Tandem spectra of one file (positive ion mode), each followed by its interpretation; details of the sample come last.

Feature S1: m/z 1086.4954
- LOW (<15%): 95.086 [C7H11+] / 109.028 [C6H5O2+] / 133.049 [C5H9O4+] / 150.076 [C5H12NO4+] / 154.159 [C10H20N+] / 213.039 [C9H9O6+] / 223.060 [C11H11O5+] / 241.070 [C11H13O6+] / 381.102 [C14H21O12+]
- MID (15-50%): 85.029 [C4H5O2+] / 97.029 [C5H5O2+] / 105.018 [C3H5O4+] / 115.039 [C5H7O3+] / 127.039 [C6H7O3+] / 145.049 [C6H9O4+] / 231.049 [C9H11O7+] / 249.060 [C9H13O8+] / 327.070 [C14H15O9+] / 363.092 [C14H19O11+]
- HIGH (>50%): 81.070 [C6H9+] / 137.132 [C10H17+] / 345.081 [C14H17O10+]
Annotation: Ion C48H80NO26+, likely [2M+NH4]+ of C24H38O13; structure open. This ion alone may not settle the call. Elutes at 345 s.

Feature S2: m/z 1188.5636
- MID (15-50%): 83.050 [C5H7O+] / 109.029 [C6H5O2+] / 109.101 [C8H13+] / 111.044 [C6H7O2+] / 145.049 [C6H9O4+] / 147.065 [C6H11O4+] / 213.038 [C9H9O6+] / 215.179 [C16H23+] / 231.049 [C9H11O7+] / 237.075 [C12H13O5+] / 239.091 [C12H15O5+] / 249.060 [C9H13O8+] / 255.086 [C12H15O6+] / 271.242 [C20H31+] / 293.122 [C12H21O8+] / 315.106 / 359.096 [C15H19O10+] / 377.107 [C15H21O11+]
- HIGH (>50%): 85.029 [C4H5O2+] / 105.018 [C3H5O4+] / 127.039 [C6H7O3+] / 129.055 [C6H9O3+]
Annotation: Ion C53H90NO28+, likely [M+NH4]+ of C53H86O28; structure open. Elutes at 345 s.

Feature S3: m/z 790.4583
- LOW (<15%): 85.029 [C4H5O2+] / 85.065 [C5H9O+] / 127.039 [C6H7O3+] / 141.091 / 145.049 [C6H9O4+] / 163.060 [C6H11O5+] / 255.210 [C19H27+] / 273.221 [C19H29O+] / 281.227 [C21H29+] / 299.236 [C21H31O+] / 377.283 [C27H37O+] / 433.258 [C25H37O6+] / 593.368 [C33H53O9+ (loss of C6H15NO6)] / 613.322 [C31H49O12+ (loss of C8H19NO3)] / 755.419 [C39H63O14+ (loss of H2O + NH3)]
- MID (15-50%): 253.195 [C19H25+] / 395.294 [C27H39O2+] / 431.315 [C27H43O4+] / 451.268 [C25H39O7+]
- HIGH (>50%): 271.205 [C19H27O+] / 289.216 [C19H29O2+] / 413.304 [C27H41O3+]
Annotation: Ion C39H68NO15+, likely [M+NH4]+ of C39H64O15; structure open. Elutes at 347 s.

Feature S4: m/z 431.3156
- LOW (<15%): 85.065 / 147.117 / 395.294 [C27H39O2+ (loss of 2 H2O)] / 413.304 [C27H41O3+ (loss of H2O)] / 431.315 [precursor]
- MID (15-50%): 253.195 [C19H25+ (loss of C8H18O4)]
- HIGH (>50%): 271.205 [C19H27O+ (loss of C8H16O3)] / 289.216 [C19H29O2+ (loss of C8H14O2)]
Annotation: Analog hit: Chlorogenin | CC1CCC2(OC1)OC1CC3C4CC(O)C5CC(O)CCC5(C)C4CCC3(C)C1C2C | [M+H]+ | delta -2.0157 | -H2. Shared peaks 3, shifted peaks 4. So [M+H]+ of C27H42O4. Likely change: two fewer hydrogens (one more ring or double bond). The scaffold is a hypothesis. Co-elutes with S3, which gives this ion as a fragment: possibly formed in the source. Elutes at 347 s.

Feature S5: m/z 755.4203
- LOW (<15%): 85.029 [C4H5O2+] / 85.065 / 127.039 [C6H7O3+] / 141.091 [C8H13O2+] / 145.049 [C6H9O4+] / 147.117 / 395.294 / 413.304 [C27H41O3+] / 433.258 [C25H37O6+] / 451.267 [C25H39O7+]
- MID (15-50%): 253.195 [C19H25+] / 289.216 [C19H29O2+]
- HIGH (>50%): 271.205 [C19H27O+]
Annotation: Ion formula C39H63O14+; adduct and structure open. Elutes at 347 s.

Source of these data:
Sample origin: Monstera deliciosa
Mass spectrometer: Orbitrap Fusion
Setting: botanical garden, adult live plants
Material: stem
Title: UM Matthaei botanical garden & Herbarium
Keywords: Plant peptides
